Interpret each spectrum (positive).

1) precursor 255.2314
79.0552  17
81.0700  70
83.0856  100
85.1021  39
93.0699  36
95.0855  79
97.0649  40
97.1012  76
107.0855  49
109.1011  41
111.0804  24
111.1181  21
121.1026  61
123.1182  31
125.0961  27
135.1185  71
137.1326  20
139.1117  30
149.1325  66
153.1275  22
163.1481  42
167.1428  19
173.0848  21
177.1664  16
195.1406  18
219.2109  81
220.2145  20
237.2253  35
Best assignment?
Composition C16H31O2+; not identified further. Possibly formed in the source. Elutes at 8.5 min.
Assigned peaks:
  m/z 219.2109 C16H27+ (2 H2O lost)
  m/z 167.1428 C11H19O+ (C5H12O lost)
  m/z 153.1275 C10H17O+ (C6H14O lost)
  m/z 139.1117 C9H15O+ (C7H16O lost)
  m/z 137.1326 C10H17+ (C6H14O2 lost)
  m/z 125.0961 C8H13O+ (C8H18O lost)
  m/z 111.0804 C7H11O+ (C9H20O lost)
  m/z 109.1011 C8H13+ (C8H18O2 lost)
  m/z 107.0855 C8H11+ (C8H20O2 lost)
  m/z 97.1012 C7H13+ (C9H18O2 lost)
  m/z 97.0649 C6H9O+ (C10H22O lost)
  m/z 95.0855 C7H11+ (C9H20O2 lost)
  m/z 93.0699 C7H9+ (C9H22O2 lost)
  m/z 85.1021 C6H13+ (C10H18O2 lost)
  m/z 83.0856 C6H11+ (C10H20O2 lost)
  m/z 81.0700 C6H9+ (C10H22O2 lost)
  m/z 79.0552 C6H7+ (C10H24O2 lost)

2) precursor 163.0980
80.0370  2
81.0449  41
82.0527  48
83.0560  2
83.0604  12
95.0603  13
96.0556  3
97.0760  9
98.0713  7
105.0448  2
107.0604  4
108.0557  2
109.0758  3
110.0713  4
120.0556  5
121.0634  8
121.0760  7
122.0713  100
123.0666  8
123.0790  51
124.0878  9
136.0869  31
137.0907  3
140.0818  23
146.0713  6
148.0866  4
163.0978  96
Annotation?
Composition C8H11N4+; not identified further. Elutes at 8.5 min.
Assigned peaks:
  m/z 163.0978 C8H11N4+ precursor
  m/z 146.0713 C8H8N3+ (NH3 lost)
  m/z 136.0869 C7H10N3+ (HCN lost)
  m/z 124.0878 C6H10N3+ (C2HN lost)
  m/z 123.0790 C6H9N3+•
  m/z 123.0666 C5H7N4+ (C3H4 lost)
  m/z 122.0713 C6H8N3+ (C2H3N lost)
  m/z 121.0760 C7H9N2+ (CH2N2 lost)
  m/z 120.0556 C6H6N3+ (C2H5N lost)
  m/z 107.0604 C6H7N2+ (C2H4N2 lost)
  m/z 98.0713 C4H8N3+ (C4H3N lost)
  m/z 97.0760 C5H9N2+ (C3H2N2 lost)
  m/z 95.0603 C5H7N2+ (C3H4N2 lost)
  m/z 83.0604 C4H7N2+ (C4H4N2 lost)
  m/z 81.0449 C4H5N2+ (C4H6N2 lost)

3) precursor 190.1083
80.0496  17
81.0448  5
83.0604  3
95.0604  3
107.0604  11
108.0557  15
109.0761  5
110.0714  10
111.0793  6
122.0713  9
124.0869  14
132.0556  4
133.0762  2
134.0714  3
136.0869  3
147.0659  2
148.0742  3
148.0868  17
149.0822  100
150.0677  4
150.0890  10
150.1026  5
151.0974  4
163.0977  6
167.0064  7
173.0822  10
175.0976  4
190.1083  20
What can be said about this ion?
Composition C9H12N5+; not identified further. Elutes at 8.6 min.
Assigned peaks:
  m/z 190.1083 C9H12N5+ precursor
  m/z 173.0822 C9H9N4+ (NH3 lost)
  m/z 163.0977 C8H11N4+ (HCN lost)
  m/z 150.1026 C8H12N3+ (CN2 lost)
  m/z 149.0822 C7H9N4+ (C2H3N lost)
  m/z 148.0868 C8H10N3+ (CH2N2 lost)
  m/z 132.0556 C7H6N3+ (C2H6N2 lost)
  m/z 124.0869 C6H10N3+ (C3H2N2 lost)
  m/z 122.0713 C6H8N3+ (C3H4N2 lost)
  m/z 110.0714 C5H8N3+ (C4H4N2 lost)
  m/z 109.0761 C6H9N2+ (C3H3N3 lost)
  m/z 108.0557 C5H6N3+ (C4H6N2 lost)
  m/z 107.0604 C6H7N2+ (C3H5N3 lost)
  m/z 81.0448 C4H5N2+ (C5H7N3 lost)
  m/z 80.0496 C5H6N+ (C4H6N4 lost)

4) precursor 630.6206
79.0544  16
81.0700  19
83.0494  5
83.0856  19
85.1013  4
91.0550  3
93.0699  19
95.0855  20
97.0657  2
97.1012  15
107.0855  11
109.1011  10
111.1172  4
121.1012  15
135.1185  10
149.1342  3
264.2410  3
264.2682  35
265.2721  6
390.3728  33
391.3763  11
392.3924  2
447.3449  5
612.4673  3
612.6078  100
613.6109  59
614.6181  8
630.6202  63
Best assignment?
ceramide; Cer 18:1;O2/24:1; C42H81NO3; [M+H-H2O]+. Elutes at 8.6 min.
Assigned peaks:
  m/z 630.6202 C42H80NO2+ precursor
  m/z 612.6078 C42H78NO+ (H2O lost)
  m/z 390.3728 C26H48NO+
  m/z 264.2682 C18H34N+
  m/z 109.1011 C8H13+
  m/z 107.0855 C8H11+
  m/z 97.1012 C7H13+
  m/z 95.0855 C7H11+
  m/z 93.0699 C7H9+
  m/z 85.1013 C6H13+
  m/z 83.0856 C6H11+
  m/z 83.0494 C5H7O+
  m/z 81.0700 C6H9+
  m/z 79.0544 C6H7+

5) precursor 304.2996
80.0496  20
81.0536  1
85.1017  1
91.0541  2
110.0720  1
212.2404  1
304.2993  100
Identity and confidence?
Cetylpyridinium, CCCCCCCCCCCCCCCC[n+]1ccccc1 or a close isomer (C21H38N, [M]+). Elutes at 8.6 min.
Assigned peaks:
  m/z 304.2993 C21H38N+ precursor
  m/z 91.0541 C7H7+
  m/z 80.0496 C5H6N+
Chance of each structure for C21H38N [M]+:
  Cetylpyridinium, CCCCCCCCCCCCCCCC[n+]1ccccc1 (97%)
  something else (3%)

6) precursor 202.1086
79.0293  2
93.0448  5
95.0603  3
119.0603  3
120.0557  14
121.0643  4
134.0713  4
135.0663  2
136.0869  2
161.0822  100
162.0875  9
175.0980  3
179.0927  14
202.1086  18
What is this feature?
Composition C10H12N5+; not identified further. Elutes at 8.6 min.
Assigned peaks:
  m/z 202.1086 C10H12N5+ precursor
  m/z 161.0822 C8H9N4+ (C2H3N lost)
  m/z 134.0713 C7H8N3+ (C3H4N2 lost)
  m/z 120.0557 C6H6N3+ (C4H6N2 lost)
  m/z 93.0448 C5H5N2+ (C5H7N3 lost)

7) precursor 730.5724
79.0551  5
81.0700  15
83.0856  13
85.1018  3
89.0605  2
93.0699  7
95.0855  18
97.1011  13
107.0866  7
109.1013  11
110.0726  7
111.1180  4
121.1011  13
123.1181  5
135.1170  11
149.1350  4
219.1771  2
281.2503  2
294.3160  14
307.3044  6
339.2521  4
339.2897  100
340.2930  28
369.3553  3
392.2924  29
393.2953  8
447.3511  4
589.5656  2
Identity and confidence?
Composition C41H81NO7P+; not identified further. Elutes at 8.6 min.
Assigned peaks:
  m/z 392.2924 C20H43NO4P+
  m/z 339.2897 C21H39O3+
  m/z 294.3160 C20H40N+
  m/z 109.1013 C8H13+
  m/z 97.1011 C7H13+
  m/z 95.0855 C7H11+
  m/z 93.0699 C7H9+
  m/z 83.0856 C6H11+
  m/z 81.0700 C6H9+
  m/z 79.0551 C6H7+

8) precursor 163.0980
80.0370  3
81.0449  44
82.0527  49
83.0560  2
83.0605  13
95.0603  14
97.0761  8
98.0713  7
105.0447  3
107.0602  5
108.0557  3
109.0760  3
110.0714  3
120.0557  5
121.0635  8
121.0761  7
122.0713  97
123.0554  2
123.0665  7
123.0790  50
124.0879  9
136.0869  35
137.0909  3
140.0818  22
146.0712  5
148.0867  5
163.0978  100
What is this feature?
Composition C8H11N4+; not identified further. Elutes at 8.6 min.
Assigned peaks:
  m/z 163.0978 C8H11N4+ precursor
  m/z 146.0712 C8H8N3+ (NH3 lost)
  m/z 136.0869 C7H10N3+ (HCN lost)
  m/z 124.0879 C6H10N3+ (C2HN lost)
  m/z 123.0790 C6H9N3+•
  m/z 123.0665 C5H7N4+ (C3H4 lost)
  m/z 122.0713 C6H8N3+ (C2H3N lost)
  m/z 121.0761 C7H9N2+ (CH2N2 lost)
  m/z 120.0557 C6H6N3+ (C2H5N lost)
  m/z 107.0602 C6H7N2+ (C2H4N2 lost)
  m/z 98.0713 C4H8N3+ (C4H3N lost)
  m/z 97.0761 C5H9N2+ (C3H2N2 lost)
  m/z 95.0603 C5H7N2+ (C3H4N2 lost)
  m/z 83.0605 C4H7N2+ (C4H4N2 lost)
  m/z 81.0449 C4H5N2+ (C4H6N2 lost)

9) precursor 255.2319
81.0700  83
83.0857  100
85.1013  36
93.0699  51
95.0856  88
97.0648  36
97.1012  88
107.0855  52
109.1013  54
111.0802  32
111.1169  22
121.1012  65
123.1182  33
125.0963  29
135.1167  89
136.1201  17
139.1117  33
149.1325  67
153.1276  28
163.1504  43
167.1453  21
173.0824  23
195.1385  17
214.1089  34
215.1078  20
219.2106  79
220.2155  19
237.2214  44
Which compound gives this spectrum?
Composition C16H31O2+; not identified further. Elutes at 8.7 min.
Assigned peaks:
  m/z 237.2214 C16H29O+ (H2O lost)
  m/z 219.2106 C16H27+ (2 H2O lost)
  m/z 153.1276 C10H17O+ (C6H14O lost)
  m/z 139.1117 C9H15O+ (C7H16O lost)
  m/z 125.0963 C8H13O+ (C8H18O lost)
  m/z 111.1169 C8H15+ (C8H16O2 lost)
  m/z 111.0802 C7H11O+ (C9H20O lost)
  m/z 109.1013 C8H13+ (C8H18O2 lost)
  m/z 107.0855 C8H11+ (C8H20O2 lost)
  m/z 97.1012 C7H13+ (C9H18O2 lost)
  m/z 97.0648 C6H9O+ (C10H22O lost)
  m/z 95.0856 C7H11+ (C9H20O2 lost)
  m/z 93.0699 C7H9+ (C9H22O2 lost)
  m/z 85.1013 C6H13+ (C10H18O2 lost)
  m/z 83.0857 C6H11+ (C10H20O2 lost)
  m/z 81.0700 C6H9+ (C10H22O2 lost)

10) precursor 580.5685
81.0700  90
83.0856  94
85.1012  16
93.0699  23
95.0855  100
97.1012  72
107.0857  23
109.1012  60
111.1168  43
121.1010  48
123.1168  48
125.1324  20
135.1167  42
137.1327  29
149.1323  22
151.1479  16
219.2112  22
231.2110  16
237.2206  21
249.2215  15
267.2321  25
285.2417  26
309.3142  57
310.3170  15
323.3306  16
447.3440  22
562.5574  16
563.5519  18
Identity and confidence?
Best formula C37H73NO3 as [M+H]+; not identified further. Elutes at 8.7 min.
Assigned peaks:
  m/z 562.5574 C37H72NO2+ (H2O lost)
  m/z 323.3306 C22H43O+
  m/z 309.3142 C21H41O+
  m/z 285.2417 C17H33O3+
  m/z 267.2321 C17H31O2+
  m/z 249.2215 C17H29O+
  m/z 237.2206 C16H29O+
  m/z 231.2110 C17H27+
  m/z 219.2112 C16H27+
  m/z 151.1479 C11H19+
  m/z 149.1323 C11H17+
  m/z 137.1327 C10H17+
  m/z 125.1324 C9H17+
  m/z 111.1168 C8H15+
  m/z 109.1012 C8H13+
  m/z 107.0857 C8H11+
  m/z 97.1012 C7H13+
  m/z 95.0855 C7H11+
  m/z 93.0699 C7H9+
  m/z 85.1012 C6H13+
  m/z 83.0856 C6H11+
  m/z 81.0700 C6H9+

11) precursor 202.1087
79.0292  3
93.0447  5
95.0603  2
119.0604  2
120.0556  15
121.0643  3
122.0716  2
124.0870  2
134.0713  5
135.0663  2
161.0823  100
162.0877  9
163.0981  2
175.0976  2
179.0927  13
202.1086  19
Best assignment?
Composition C10H12N5+; not identified further. Elutes at 8.7 min.
Assigned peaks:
  m/z 202.1086 C10H12N5+ precursor
  m/z 161.0823 C8H9N4+ (C2H3N lost)
  m/z 134.0713 C7H8N3+ (C3H4N2 lost)
  m/z 120.0556 C6H6N3+ (C4H6N2 lost)
  m/z 93.0447 C5H5N2+ (C5H7N3 lost)

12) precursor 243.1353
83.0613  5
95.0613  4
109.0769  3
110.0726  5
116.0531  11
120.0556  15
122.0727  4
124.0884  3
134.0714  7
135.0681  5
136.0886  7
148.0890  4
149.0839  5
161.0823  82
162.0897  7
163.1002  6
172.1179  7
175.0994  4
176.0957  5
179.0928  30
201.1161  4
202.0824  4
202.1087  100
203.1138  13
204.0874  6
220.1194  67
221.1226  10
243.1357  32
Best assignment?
Composition C12H15N6+; not identified further. Another ion of the same compound would help confirm this. Elutes at 8.7 min.
Assigned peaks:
  m/z 243.1357 C12H15N6+ precursor
  m/z 202.1087 C10H12N5+ (C2H3N lost)
  m/z 161.0823 C8H9N4+ (C4H6N2 lost)
  m/z 134.0714 C7H8N3+ (C5H7N3 lost)
  m/z 120.0556 C6H6N3+ (C6H9N3 lost)
  m/z 95.0613 C5H7N2+ (C7H8N4 lost)
  m/z 83.0613 C4H7N2+ (C8H8N4 lost)

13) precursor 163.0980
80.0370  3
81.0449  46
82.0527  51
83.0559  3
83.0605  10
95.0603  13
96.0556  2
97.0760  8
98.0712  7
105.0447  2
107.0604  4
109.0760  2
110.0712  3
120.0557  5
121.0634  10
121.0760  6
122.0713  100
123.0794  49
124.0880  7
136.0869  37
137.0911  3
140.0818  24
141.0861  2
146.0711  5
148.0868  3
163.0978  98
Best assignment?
Composition C8H11N4+; not identified further. Elutes at 8.7 min.
Assigned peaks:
  m/z 163.0978 C8H11N4+ precursor
  m/z 146.0711 C8H8N3+ (NH3 lost)
  m/z 136.0869 C7H10N3+ (HCN lost)
  m/z 124.0880 C6H10N3+ (C2HN lost)
  m/z 123.0794 C6H9N3+•
  m/z 122.0713 C6H8N3+ (C2H3N lost)
  m/z 121.0760 C7H9N2+ (CH2N2 lost)
  m/z 120.0557 C6H6N3+ (C2H5N lost)
  m/z 98.0712 C4H8N3+ (C4H3N lost)
  m/z 97.0760 C5H9N2+ (C3H2N2 lost)
  m/z 95.0603 C5H7N2+ (C3H4N2 lost)
  m/z 83.0605 C4H7N2+ (C4H4N2 lost)
  m/z 81.0449 C4H5N2+ (C4H6N2 lost)

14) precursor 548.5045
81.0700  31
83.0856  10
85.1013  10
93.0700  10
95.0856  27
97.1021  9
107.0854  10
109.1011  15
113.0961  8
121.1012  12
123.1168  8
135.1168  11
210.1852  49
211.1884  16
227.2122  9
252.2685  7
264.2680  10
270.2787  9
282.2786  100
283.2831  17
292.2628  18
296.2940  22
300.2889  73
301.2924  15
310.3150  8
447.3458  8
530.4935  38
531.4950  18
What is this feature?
Formula only (level 4): C35H65NO3, [M+H]+. Elutes at 8.7 min.
Assigned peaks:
  m/z 530.4935 C35H64NO2+ (H2O lost)
  m/z 300.2889 C18H38NO2+
  m/z 296.2940 C19H38NO+
  m/z 292.2628 C19H34NO+
  m/z 282.2786 C18H36NO+
  m/z 270.2787 C17H36NO+
  m/z 264.2680 C18H34N+
  m/z 252.2685 C17H34N+
  m/z 210.1852 C13H24NO+
  m/z 113.0961 C7H13O+
  m/z 109.1011 C8H13+
  m/z 107.0854 C8H11+
  m/z 97.1021 C7H13+
  m/z 95.0856 C7H11+
  m/z 93.0700 C7H9+
  m/z 85.1013 C6H13+
  m/z 83.0856 C6H11+
  m/z 81.0700 C6H9+

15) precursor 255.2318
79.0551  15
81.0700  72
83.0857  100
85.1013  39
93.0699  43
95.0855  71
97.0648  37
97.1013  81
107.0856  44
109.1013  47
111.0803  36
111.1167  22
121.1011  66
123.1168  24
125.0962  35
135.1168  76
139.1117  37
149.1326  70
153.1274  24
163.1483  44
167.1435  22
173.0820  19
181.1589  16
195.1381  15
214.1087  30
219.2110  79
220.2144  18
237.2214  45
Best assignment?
Composition C16H31O2+; not identified further. Elutes at 8.8 min.
Assigned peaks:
  m/z 237.2214 C16H29O+ (H2O lost)
  m/z 219.2110 C16H27+ (2 H2O lost)
  m/z 181.1589 C12H21O+ (C4H10O lost)
  m/z 167.1435 C11H19O+ (C5H12O lost)
  m/z 153.1274 C10H17O+ (C6H14O lost)
  m/z 139.1117 C9H15O+ (C7H16O lost)
  m/z 125.0962 C8H13O+ (C8H18O lost)
  m/z 111.1167 C8H15+ (C8H16O2 lost)
  m/z 111.0803 C7H11O+ (C9H20O lost)
  m/z 109.1013 C8H13+ (C8H18O2 lost)
  m/z 107.0856 C8H11+ (C8H20O2 lost)
  m/z 97.1013 C7H13+ (C9H18O2 lost)
  m/z 97.0648 C6H9O+ (C10H22O lost)
  m/z 95.0855 C7H11+ (C9H20O2 lost)
  m/z 93.0699 C7H9+ (C9H22O2 lost)
  m/z 85.1013 C6H13+ (C10H18O2 lost)
  m/z 83.0857 C6H11+ (C10H20O2 lost)
  m/z 81.0700 C6H9+ (C10H22O2 lost)
  m/z 79.0551 C6H7+ (C10H24O2 lost)

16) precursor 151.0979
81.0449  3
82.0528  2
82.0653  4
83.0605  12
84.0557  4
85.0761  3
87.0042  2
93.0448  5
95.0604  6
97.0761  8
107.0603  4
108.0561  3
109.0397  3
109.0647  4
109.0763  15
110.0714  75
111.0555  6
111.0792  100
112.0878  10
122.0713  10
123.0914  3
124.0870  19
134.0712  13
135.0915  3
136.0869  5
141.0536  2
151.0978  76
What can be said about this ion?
Composition C7H11N4+; not identified further. Elutes at 8.8 min.
Assigned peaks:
  m/z 151.0978 C7H11N4+ precursor
  m/z 134.0712 C7H8N3+ (NH3 lost)
  m/z 124.0870 C6H10N3+ (HCN lost)
  m/z 122.0713 C6H8N3+ (CH3N lost)
  m/z 112.0878 C5H10N3+ (C2HN lost)
  m/z 110.0714 C5H8N3+ (C2H3N lost)
  m/z 109.0763 C6H9N2+ (CH2N2 lost)
  m/z 107.0603 C6H7N2+ (CH4N2 lost)
  m/z 97.0761 C5H9N2+ (C2H2N2 lost)
  m/z 95.0604 C5H7N2+ (C2H4N2 lost)
  m/z 93.0448 C5H5N2+ (C2H6N2 lost)
  m/z 83.0605 C4H7N2+ (C3H4N2 lost)

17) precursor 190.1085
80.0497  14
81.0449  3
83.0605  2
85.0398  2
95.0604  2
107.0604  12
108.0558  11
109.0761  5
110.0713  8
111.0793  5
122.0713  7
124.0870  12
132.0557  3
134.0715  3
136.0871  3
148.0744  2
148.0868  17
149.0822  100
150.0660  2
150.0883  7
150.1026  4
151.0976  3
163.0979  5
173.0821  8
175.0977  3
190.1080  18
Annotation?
Composition C9H12N5+; not identified further. Elutes at 8.8 min.
Assigned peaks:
  m/z 190.1080 C9H12N5+ precursor
  m/z 173.0821 C9H9N4+ (NH3 lost)
  m/z 163.0979 C8H11N4+ (HCN lost)
  m/z 149.0822 C7H9N4+ (C2H3N lost)
  m/z 148.0868 C8H10N3+ (CH2N2 lost)
  m/z 124.0870 C6H10N3+ (C3H2N2 lost)
  m/z 122.0713 C6H8N3+ (C3H4N2 lost)
  m/z 110.0713 C5H8N3+ (C4H4N2 lost)
  m/z 109.0761 C6H9N2+ (C3H3N3 lost)
  m/z 108.0558 C5H6N3+ (C4H6N2 lost)
  m/z 107.0604 C6H7N2+ (C3H5N3 lost)
  m/z 80.0497 C5H6N+ (C4H6N4 lost)

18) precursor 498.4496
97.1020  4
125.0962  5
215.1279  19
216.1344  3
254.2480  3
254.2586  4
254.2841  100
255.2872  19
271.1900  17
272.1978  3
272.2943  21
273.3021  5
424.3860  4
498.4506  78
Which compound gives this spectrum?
Composition C30H60NO4+; not identified further. Likely class: Fatty Acyls. Elutes at 8.8 min.
Assigned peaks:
  m/z 498.4506 C30H60NO4+ precursor
  m/z 272.2943 C17H38NO+
  m/z 271.1900 C15H27O4+
  m/z 254.2841 C17H36N+
  m/z 215.1279 C11H19O4+
  m/z 125.0962 C8H13O+
  m/z 97.1020 C7H13+

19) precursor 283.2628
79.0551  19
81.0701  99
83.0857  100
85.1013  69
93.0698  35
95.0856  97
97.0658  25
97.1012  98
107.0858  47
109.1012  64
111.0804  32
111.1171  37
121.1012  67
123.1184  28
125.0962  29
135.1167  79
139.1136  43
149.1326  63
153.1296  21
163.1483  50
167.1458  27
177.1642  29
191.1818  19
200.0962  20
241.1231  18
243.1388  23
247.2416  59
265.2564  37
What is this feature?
Composition C18H35O2+; not identified further. Elutes at 8.8 min.
Assigned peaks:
  m/z 247.2416 C18H31+ (2 H2O lost)
  m/z 149.1326 C11H17+ (C7H18O2 lost)
  m/z 125.0962 C8H13O+ (C10H22O lost)
  m/z 111.1171 C8H15+ (C10H20O2 lost)
  m/z 111.0804 C7H11O+ (C11H24O lost)
  m/z 109.1012 C8H13+ (C10H22O2 lost)
  m/z 107.0858 C8H11+ (C10H24O2 lost)
  m/z 97.1012 C7H13+ (C11H22O2 lost)
  m/z 97.0658 C6H9O+ (C12H26O lost)
  m/z 95.0856 C7H11+ (C11H24O2 lost)
  m/z 93.0698 C7H9+ (C11H26O2 lost)
  m/z 85.1013 C6H13+ (C12H22O2 lost)
  m/z 83.0857 C6H11+
  m/z 81.0701 C6H9+
  m/z 79.0551 C6H7+

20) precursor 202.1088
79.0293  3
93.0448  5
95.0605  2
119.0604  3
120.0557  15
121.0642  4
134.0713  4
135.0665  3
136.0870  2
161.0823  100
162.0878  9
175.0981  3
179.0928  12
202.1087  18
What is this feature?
Composition C10H12N5+; not identified further. Elutes at 8.8 min.
Assigned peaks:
  m/z 202.1087 C10H12N5+ precursor
  m/z 161.0823 C8H9N4+ (C2H3N lost)
  m/z 134.0713 C7H8N3+ (C3H4N2 lost)
  m/z 120.0557 C6H6N3+ (C4H6N2 lost)
  m/z 93.0448 C5H5N2+ (C5H7N3 lost)

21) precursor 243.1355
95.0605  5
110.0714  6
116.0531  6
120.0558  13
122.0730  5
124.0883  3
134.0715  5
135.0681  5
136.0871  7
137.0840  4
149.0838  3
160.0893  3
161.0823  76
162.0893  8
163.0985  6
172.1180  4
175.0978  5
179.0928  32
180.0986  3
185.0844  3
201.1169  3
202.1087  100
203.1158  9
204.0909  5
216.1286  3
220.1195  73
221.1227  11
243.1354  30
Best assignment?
Composition C12H15N6+; not identified further. Another ion of the same compound would help confirm this. Elutes at 8.8 min.
Assigned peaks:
  m/z 243.1354 C12H15N6+ precursor
  m/z 202.1087 C10H12N5+ (C2H3N lost)
  m/z 175.0978 C9H11N4+ (C3H4N2 lost)
  m/z 163.0985 C8H11N4+ (C4H4N2 lost)
  m/z 161.0823 C8H9N4+ (C4H6N2 lost)
  m/z 136.0871 C7H10N3+ (C5H5N3 lost)
  m/z 134.0715 C7H8N3+ (C5H7N3 lost)
  m/z 120.0558 C6H6N3+ (C6H9N3 lost)
  m/z 110.0714 C5H8N3+ (C7H7N3 lost)
  m/z 95.0605 C5H7N2+ (C7H8N4 lost)

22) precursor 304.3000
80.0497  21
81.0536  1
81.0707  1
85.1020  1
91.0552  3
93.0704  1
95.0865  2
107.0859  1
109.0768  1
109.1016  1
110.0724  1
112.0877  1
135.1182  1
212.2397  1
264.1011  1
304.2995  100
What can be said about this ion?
Cetylpyridinium, CCCCCCCCCCCCCCCC[n+]1ccccc1 or a close isomer (C21H38N, [M]+). Elutes at 8.8 min.
Assigned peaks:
  m/z 304.2995 C21H38N+ precursor
  m/z 95.0865 C7H11+
  m/z 93.0704 C7H9+
  m/z 91.0552 C7H7+
  m/z 80.0497 C5H6N+
Chance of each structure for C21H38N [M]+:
  Cetylpyridinium, CCCCCCCCCCCCCCCC[n+]1ccccc1 (94%)
  something else (6%)

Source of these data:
Organisms in the study include: Homo sapiens, Propionibacterium acnes
Mass spectrometer: Q Exactive
Preparation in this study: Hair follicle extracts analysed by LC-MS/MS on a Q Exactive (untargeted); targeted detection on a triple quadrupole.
Data set: hair follicles propimycin detection
